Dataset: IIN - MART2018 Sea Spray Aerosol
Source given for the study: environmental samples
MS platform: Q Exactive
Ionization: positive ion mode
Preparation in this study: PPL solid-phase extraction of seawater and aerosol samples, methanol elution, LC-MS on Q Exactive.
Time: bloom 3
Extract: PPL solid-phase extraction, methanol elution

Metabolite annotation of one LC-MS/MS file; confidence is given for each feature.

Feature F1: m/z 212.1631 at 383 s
major [above 10% of base peak]: 81.070 [C6H9+] 83.085 [C6H11+] 88.952 93.069 [C7H9+] 107.085 [C8H11+] 149.132 [C11H17+ loss of CH5NO2] 166.158 [C11H20N+ loss of CH2O2] 167.142 [C11H19O+ loss of CH3NO] 184.168 [C11H22NO+ loss of CO] 212.163 [C12H22NO2+ precursor]
The ion is C12H22NO2+. Confidence 1.00.

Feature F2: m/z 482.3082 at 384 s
major [above 10% of base peak]: 186.111 [C9H16NO3+] 464.298 [C26H42NO6+ loss of H2O] 482.311 [C26H44NO7+ precursor] | minor [below 10%]: 109.028 [C6H5O2+] 110.096 [C7H12N+] 112.111 [C7H14N+] 127.038 [C6H7O3+] 230.137 [C11H20NO4+] 446.286 [C26H40NO5+ loss of 2 H2O]
The ion is C26H44NO7+. Confidence 0.99.

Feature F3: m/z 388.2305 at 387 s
major [above 10% of base peak]: 89.059 [C4H9O2+] 101.059 [C5H9O2+] 127.075 [C7H11O2+] 133.085 [C6H13O3+] 161.095 [C11H13O+] 267.157 [C15H23O4+] 353.194 [C19H29O6+ loss of H2O + NH3] | minor [below 10%]: 121.064 [C8H9O+] 135.079 [C9H11O+] 371.204 [C19H31O7+ loss of NH3]
C19H34NO7+; most likely C19H30O7 as [M+NH4]+. No structure assigned. Confidence 0.85.

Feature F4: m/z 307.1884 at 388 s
major [above 10% of base peak]: 109.064 [C7H9O+] 109.100 [C8H13+] 151.074 [C9H11O2+] 189.126 [C13H17O+] 207.137 [C13H19O2+] 229.157 [C16H21O+ loss of C2H6O3] 253.157 [C18H21O+ loss of 3 H2O] 271.167 [C18H23O2+ loss of 2 H2O] 289.178 [C18H25O3+ loss of H2O] 307.187 [C18H27O4+ precursor]
The ion is C18H27O4+. Confidence 0.99.

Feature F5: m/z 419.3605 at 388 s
major [above 10% of base peak]: 84.080 [C5H10N+] 85.064 [C5H9O+] 93.069 [C7H9+] 107.085 [C8H11+] 114.091 [C6H12NO+] 131.117 [C6H15N2O+] 143.117 [C7H15N2O+] 199.179 [C11H23N2O+] 401.350 [C26H45N2O+ loss of H2O] 419.360 [C26H47N2O2+ precursor]
C26H47N2O2+; most likely C26H46N2O2 as [M+H]+. No structure assigned. Confidence 0.86.

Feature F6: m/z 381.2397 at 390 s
major [above 10% of base peak]: 95.048 [C6H7O+] 145.100 [C11H13+] 151.074 [C9H11O2+] 161.095 [C11H13O+] 173.095 [C12H13O+] 381.240 [C25H33O3+ precursor] | minor [below 10%]: 105.069 [C8H9+] 119.085 [C9H11+] 133.100 [C10H13+] 147.079 [C10H11O+]
The ion is C25H33O3+. Confidence 0.96.

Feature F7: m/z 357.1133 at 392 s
major [above 10% of base peak]: 159.064 [C7H11O4+] 297.093 [C12H18NaO7+ loss of C2H4O2] 357.113 [C14H22NaO9+ precursor] | minor [below 10%]: 237.072 [C10H14NaO5+] 275.111 [C12H19O7+ loss of C2H3NaO2]
C14H22NaO9+; most likely C14H22O9 as [M+Na]+. No structure assigned. Confidence 1.00.
Possible structures for C14H22O9 [M+Na]+ (probability): [2-acetyloxy-3-(2,3-diacetyloxypropoxy)propyl] acetate, CC(=O)OCC(COCC(COC(C)=O)OC(C)=O)OC(C)=O: 0.43; CC(=O)OCC(COC(C)=O)OCC(COC(C)=O)OC(C)=O: 0.13; CC(=O)OCC(COC(C)=O)OC(COC(C)=O)COC(C)=O: 0.09; other: 0.35

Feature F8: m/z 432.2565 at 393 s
major [above 10% of base peak]: 89.059 [C4H9O2+] 127.074 [C7H11O2+] 133.085 [C6H13O3+] 135.079 [C9H11O+] 161.095 [C11H13O+] 311.183 [C17H27O5+] | minor [below 10%]: 121.064 [C8H9O+] 205.121 [C13H17O2+] 223.131 [C13H19O3+] 397.219 [C21H33O7+ loss of H2O + NH3]
C21H38NO8+; most likely C21H34O8 as [M+NH4]+. No structure assigned. Confidence 0.97.

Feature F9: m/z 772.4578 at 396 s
major [above 10% of base peak]: 736.435 [C43H62NO9+ loss of 2 H2O] 754.447 [C43H64NO10+ loss of H2O] 772.459 [C43H66NO11+ precursor] | minor [below 10%]: 95.049 [C6H7O+] 718.431
C43H66NO11+; most likely C43H65NO11 as [M+H]+. No structure assigned. Confidence 0.94.
Possible structures for C43H65NO11 [M+H]+ (probability): C=C1CCCC2=NCC(C)C(C)CC23CCC(C(O)CCC(=O)O)=CC3C2OC3(CC4CCCC5(CCC6(OC(C1)CC(O)C6O)O5)O4)CC(C)C(O)C2O3 (in silico): 0.12; other: 0.88

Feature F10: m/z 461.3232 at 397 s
major [above 10% of base peak]: 81.069 [C6H9+] 83.085 [C6H11+] 95.085 [C7H11+] 107.085 [C8H11+] 109.100 [C8H13+] 113.095 [C7H13O+] 123.116 [C9H15+] 301.178 [C19H25O3+] 425.304 443.314 [C28H43O4+ loss of H2O]
The ion is C28H45O5+. Confidence 1.00.

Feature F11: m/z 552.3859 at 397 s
major [above 10% of base peak]: 498.355 [C31H48NO4+ loss of 3 H2O] 516.365 [C31H50NO5+ loss of 2 H2O] 534.376 [C31H52NO6+ loss of H2O] 552.387 [C31H54NO7+ precursor] | minor [below 10%]: 98.094 206.153 [C13H20NO+] 480.344 [C31H46NO3+ loss of H8O4]
The ion is C31H54NO7+. Confidence 0.99.

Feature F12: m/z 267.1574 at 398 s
major [above 10% of base peak]: 121.100 [C9H13+] 123.080 [C8H11O+] 151.074 [C9H11O2+] 189.126 [C13H17O+ loss of C2H6O3] 193.085 [C11H13O3+ loss of C4H10O] 211.095 [C11H15O4+ loss of C4H8] 213.126 [C15H17O+ loss of 3 H2O] 231.137 [C15H19O2+ loss of 2 H2O] 249.147 [C15H21O3+ loss of H2O] 267.157 [C15H23O4+ precursor]
C15H23O4+; most likely C15H22O4 as [M+H]+. No structure assigned. Confidence 0.79.

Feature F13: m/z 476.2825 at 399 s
major [above 10% of base peak]: 89.059 [C4H9O2+] 121.064 [C8H9O+] 127.074 [C7H11O2+] 133.085 [C6H13O3+] 135.080 [C9H11O+] 161.095 [C11H13O+] 205.121 [C13H17O2+] 223.131 [C13H19O3+] 267.157 [C15H23O4+] 355.209 [C19H31O6+]
C23H42NO9+; most likely C23H38O9 as [M+NH4]+. No structure assigned. Confidence 0.72.

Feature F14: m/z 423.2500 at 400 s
major [above 10% of base peak]: 93.069 [C7H9+] 105.069 [C8H9+] 119.085 [C9H11+] 143.085 [C11H11+] 145.100 [C11H13+] 151.074 [C9H11O2+] 157.100 [C12H13+] 165.090 [C10H13O2+] 197.131 [C15H17+] 423.250 [C27H35O4+ precursor]
The ion is C27H35O4+. Confidence 0.97.

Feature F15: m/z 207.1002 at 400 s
major [above 10% of base peak]: 119.085 [C9H11+ loss of C3H4O3] 123.080 [C8H11O+ loss of C4H4O2] 147.079 [C10H11O+ loss of C2H4O2] 161.095 [C11H13O+ loss of CH2O2] 165.090 [C10H13O2+ loss of C2H2O] 189.090 [C12H13O2+ loss of H2O] 207.100 [C12H15O3+ precursor] | minor [below 10%]: 133.100 [C10H13+ loss of C2H2O3] 143.085 [C11H11+ loss of CH2O2 + H2O] 171.079 [C12H11O+ loss of 2 H2O]
C12H15O3+; most likely C12H14O3 as [M+H]+. No structure assigned. Confidence 0.98.

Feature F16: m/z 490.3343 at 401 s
major [above 10% of base peak]: 89.059 [C4H9O2+] 121.064 [C8H9O+] 123.116 [C9H15+] 133.085 [C6H13O3+] 141.126 [C9H17O+] 147.079 [C10H11O+] 243.173 [C17H23O+] 315.178 [C16H27O6+] 397.256 [C22H37O6+ loss of C3H11NO2] 437.287 [C25H41O6+ loss of 2 H2O + NH3]
C25H48NO8+; most likely C25H44O8 as [M+NH4]+. No structure assigned. Confidence 1.00.

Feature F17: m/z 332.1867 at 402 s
major [above 10% of base peak]: 167.088 [C10H15S+] 169.103 [C10H17S+] 184.114 [C10H18NS+] 186.130 [C10H20NS+] 198.147 [C11H20NO2+] 202.124 [C10H20NOS+] 248.130 [C11H22NO3S+ loss of C5H8O] 296.166 [C16H26NO2S+ loss of 2 H2O] | minor [below 10%]: 127.057 [C7H11S+] 270.187 [C15H28NOS+ loss of CH2O3]
C16H30NO4S+; most likely C16H29NO4S as [M+H]+. No structure assigned. Confidence 0.91.

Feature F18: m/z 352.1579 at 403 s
major [above 10% of base peak]: 112.111 159.064 [C7H11O4+] 275.111 [C12H19O7+ loss of C2H7NO2] | minor [below 10%]: 117.054 [C5H9O3+]
The ion is C14H26NO9+. Confidence 1.00.

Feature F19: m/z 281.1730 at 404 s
major [above 10% of base peak]: 151.074 [C9H11O2+] 175.074 189.126 [C13H17O+ loss of C3H8O3] 193.085 [C11H13O3+ loss of C5H12O] 207.100 [C12H15O3+ loss of C4H10O] 213.126 [C15H17O+ loss of CH8O3] 231.137 [C15H19O2+ loss of CH6O2] 249.147 [C15H21O3+ loss of CH4O] 263.162 [C16H23O3+ loss of H2O] 281.172 [C16H25O4+ precursor]
C16H25O4+; most likely C16H24O4 as [M+H]+. No structure assigned. Confidence 0.88.

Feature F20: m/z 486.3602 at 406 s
major [above 10% of base peak]: 101.059 [C5H9O2+] 103.075 [C5H11O2+] 115.075 [C6H11O2+] 117.090 [C6H13O2+] 161.116 [C8H17O3+] 175.132 [C9H19O3+] 219.158 [C11H23O4+] 233.173 [C12H25O4+] 469.334 [C23H49O9+ loss of NH3] 486.360 [C23H52NO9+ precursor]
C23H52NO9+; most likely C23H48O9 as [M+NH4]+. No structure assigned. Confidence 0.97.

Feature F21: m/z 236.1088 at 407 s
major [above 10% of base peak]: 158.095 [C11H12N+ loss of C2H6OS] 204.083 [C12H14NS+ loss of CH4O] 206.062 [C11H12NOS+ loss of C2H6] 219.106 [C13H17NS+•] 221.086 [C12H15NOS+•] 236.109 [C13H18NOS+ precursor] | minor [below 10%]: 173.119
C13H18NOS+; most likely C13H17NOS as [M+H]+. No structure assigned. Confidence 0.87.
Possible structures for C13H17NOS [M+H]+ (probability): CC1=CC(C)(C)Nc2ccc(S(C)=O)cc21 (in silico): 0.11; other: 0.89

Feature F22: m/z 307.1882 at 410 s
major [above 10% of base peak]: 123.080 [C8H11O+] 151.074 [C9H11O2+] 189.126 [C13H17O+] 207.137 [C13H19O2+] 307.188 [C18H27O4+ precursor] | minor [below 10%]: 109.064 [C7H9O+] 249.147 [C15H21O3+ loss of C3H6O] 289.178 [C18H25O3+ loss of H2O]
The ion is C18H27O4+. Confidence 0.97.

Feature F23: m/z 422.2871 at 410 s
major [above 10% of base peak]: 85.064 [C5H9O+] 102.091 [C5H12NO+] 107.085 [C8H11+] 109.100 [C8H13+] 147.079 [C10H11O+] 159.064 [C7H11O4+] 163.074 [C10H11O2+] 175.074 [C11H11O2+] 229.121 [C15H17O2+] 303.194 [C19H27O3+]
The ion is C24H40NO5+. Confidence 0.94.

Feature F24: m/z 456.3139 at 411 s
major [above 10% of base peak]: 103.075 [C5H11O2+] 117.090 [C6H13O2+] 131.069 [C6H11O3+] | minor [below 10%]: 175.132 [C9H19O3+] 189.111 [C9H17O4+]
C21H46NO9+; most likely C21H42O9 as [M+NH4]+. No structure assigned. Confidence 0.84.
Possible structures for C21H42O9 [M+NH4]+ (probability): CC(O)COC(C)COC(C)COC(C)COC(C)COC(C)COC(C)C(=O)O (in silico): 0.19; CC(O)COC(C)COC(C)COC(C)COC(C)COC(C)COCCC(=O)O: 0.04; other: 0.77

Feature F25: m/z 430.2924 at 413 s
major [above 10% of base peak]: 81.033 [C5H5O+] 93.069 [C7H9+] 95.048 [C6H7O+] 96.080 [C6H10N+] 107.085 [C8H11+] 109.064 [C7H9O+] 112.075 [C6H10NO+] 121.064 [C8H9O+] 430.292 [C26H40NO4+ precursor] | minor [below 10%]: 124.075 [C7H10NO+]
The ion is C26H40NO4+. Confidence 1.00.

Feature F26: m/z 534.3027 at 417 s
major [above 10% of base peak]: 89.059 133.085 534.303 [C29H44NO8+ precursor] | minor [below 10%]: 87.044 [C4H7O2+] 123.116 [C9H15+] 141.126 [C9H17O+] 147.079 [C10H11O+] 161.095 [C11H13O+] 187.111 [C13H15O+] 222.147 [C13H20NO2+]
Ion formula probably C29H44NO8+. Confidence 0.88.

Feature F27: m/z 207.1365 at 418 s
major [above 10% of base peak]: 119.085 [C9H11+ loss of C4H8O2] 123.079 [C8H11O+ loss of C5H8O] 143.084 [C11H11+ loss of C2H8O2] 147.079 [C10H11O+ loss of C3H8O] 147.116 [C11H15+ loss of C2H4O2] 161.095 [C11H13O+ loss of C2H6O] 165.090 [C10H13O2+ loss of C3H6] 189.090 189.126 [C13H17O+ loss of H2O] 207.135 [C13H19O2+ precursor]
The ion is C13H19O2+. Confidence 0.99.

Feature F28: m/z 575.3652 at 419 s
major [above 10% of base peak]: 539.345 [C32H47N2O5+ loss of 2 H2O] 557.355 [C32H49N2O6+ loss of H2O] 575.367 [C32H51N2O7+ precursor] | minor [below 10%]: 98.096 [C6H12N+] 110.096 [C7H12N+] 177.090 [C11H13O2+] 521.337
Ion formula probably C32H51N2O7+. Confidence 0.81.

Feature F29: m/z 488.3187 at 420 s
major [above 10% of base peak]: 87.044 [C4H7O2+] 89.059 [C4H9O2+] 95.085 [C7H11+] 113.095 [C7H13O+] 121.100 [C9H13+] 133.085 [C6H13O3+] 147.079 [C10H11O+] 308.256 [C19H34NO2+] 435.271 [C25H39O6+ loss of 2 H2O + NH3] 453.283 [C25H41O7+ loss of H2O + NH3]
The ion is C25H46NO8+. Confidence 0.98.

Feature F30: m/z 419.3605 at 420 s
major [above 10% of base peak]: 81.070 [C6H9+] 93.069 [C7H9+] 107.085 [C8H11+] 114.091 [C6H12NO+] 131.117 [C6H15N2O+] 135.116 [C10H15+] 143.117 [C7H15N2O+] 153.126 [C10H17O+] 199.179 [C11H23N2O+] 419.361 [C26H47N2O2+ precursor]
C26H47N2O2+; most likely C26H46N2O2 as [M+H]+. No structure assigned. Confidence 0.87.

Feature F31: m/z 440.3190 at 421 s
major [above 10% of base peak]: 97.064 [C6H9O+] 115.075 [C6H11O2+] 117.090 [C6H13O2+] | minor [below 10%]: 131.069 [C6H11O3+] 173.116 [C9H17O3+] 175.132 [C9H19O3+]
C21H46NO8+; most likely C21H42O8 as [M+NH4]+. No structure assigned. Class: Organooxygen compounds. Confidence 0.97.
Possible structures for C21H42O8 [M+NH4]+ (probability): CC(O)COC(C)COC(C)COC(C)COC(C)COC(C)COCC1CO1 (in silico): 0.13; other: 0.87

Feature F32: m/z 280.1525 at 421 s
major [above 10% of base peak]: 120.080 [C8H10N+] 166.085 [C9H12NO2+] 179.105 [C11H15O2+] 234.147 [C14H20NO2+ loss of CH2O2]
The ion is C15H22NO4+. Class: Carboxylic acids and derivatives. Confidence 1.00.

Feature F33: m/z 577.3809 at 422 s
major [above 10% of base peak]: 541.362 [C32H49N2O5+ loss of 2 H2O] 559.371 [C32H51N2O6+ loss of H2O] 577.383 [C32H53N2O7+ precursor] | minor [below 10%]: 170.153 [C10H20NO+] 198.147 [C11H20NO2+] 437.298 [C24H41N2O5+] 529.360 [C31H49N2O5+ loss of CH4O2]
Ion formula probably C32H53N2O7+. Confidence 0.55.

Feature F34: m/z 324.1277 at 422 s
major [above 10% of base peak]: 111.116 [C8H15+] 120.011 [C3H6NO2S+] 122.956 [C2H3O2S2+] 151.982 [C3H6NO2S2+] 165.998 [C4H8NO2S2+] 193.993 [C5H8NO3S2+] 194.977 [C5H7O4S2+] 212.003 [C5H10NO4S2+] 278.122 [C12H24NO2S2+ loss of CH2O2] 324.128 [C13H26NO4S2+ precursor]
C13H26NO4S2+; most likely C13H25NO4S2 as [M+H]+. No structure assigned. Class: Carboxylic acids and derivatives. Confidence 0.99.
Possible structures for C13H25NO4S2 [M+H]+ (probability): CCCCCCCCOC(=O)CSSCC(N)C(=O)O (in silico): 0.14; CCCCC(CC)COC(=O)CSSCC(N)C(=O)O (in silico): 0.05; other: 0.81

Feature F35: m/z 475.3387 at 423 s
major [above 10% of base peak]: 81.069 [C6H9+] 83.085 [C6H11+] 93.069 [C7H9+] 95.085 [C7H11+] 97.101 [C7H13+] 107.085 [C8H11+] 109.100 [C8H13+] 127.111 [C8H15O+] 137.132 [C10H17+] 457.328 [C29H45O4+ loss of H2O]
The ion is C29H47O5+. Confidence 0.99.

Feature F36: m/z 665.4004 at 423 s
major [above 10% of base peak]: 97.064 [C6H9O+] 109.101 [C8H13+] 121.100 [C9H13+] 137.095 [C9H13O+] 155.106 [C9H15O2+] 167.106 [C10H15O2+] 221.152 [C14H21O2+] 239.162 [C14H23O3+] 385.214 [C27H29O2+] 665.402 [C40H57O8+ precursor]
Ion formula probably C40H57O8+. Confidence 0.64.

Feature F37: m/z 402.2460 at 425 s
major [above 10% of base peak]: 85.064 [C5H9O+] 89.059 [C4H9O2+] 121.064 [C8H9O+] 133.085 [C6H13O3+] 141.090 [C8H13O2+] 175.111 [C12H15O+] 281.173 [C16H25O4+] 349.236 367.209 [C20H31O6+ loss of H2O + NH3] | minor [below 10%]: 123.116 [C9H15+]
C20H36NO7+; most likely C20H32O7 as [M+NH4]+. No structure assigned. Confidence 0.81.

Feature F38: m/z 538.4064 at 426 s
major [above 10% of base peak]: 224.163 [C13H22NO2+] 254.210 [C15H28NO2+] 282.205 [C16H28NO3+] 462.355 [C28H48NO4+ loss of C3H8O2] 502.385 [C31H52NO4+ loss of 2 H2O] 520.396 [C31H54NO5+ loss of H2O] 538.407 [C31H56NO6+ precursor] | minor [below 10%]: 226.179 [C13H24NO2+] 264.194 [C16H26NO2+] 480.365 [C28H50NO5+ loss of C3H6O]
The ion is C31H56NO6+. Confidence 0.99.
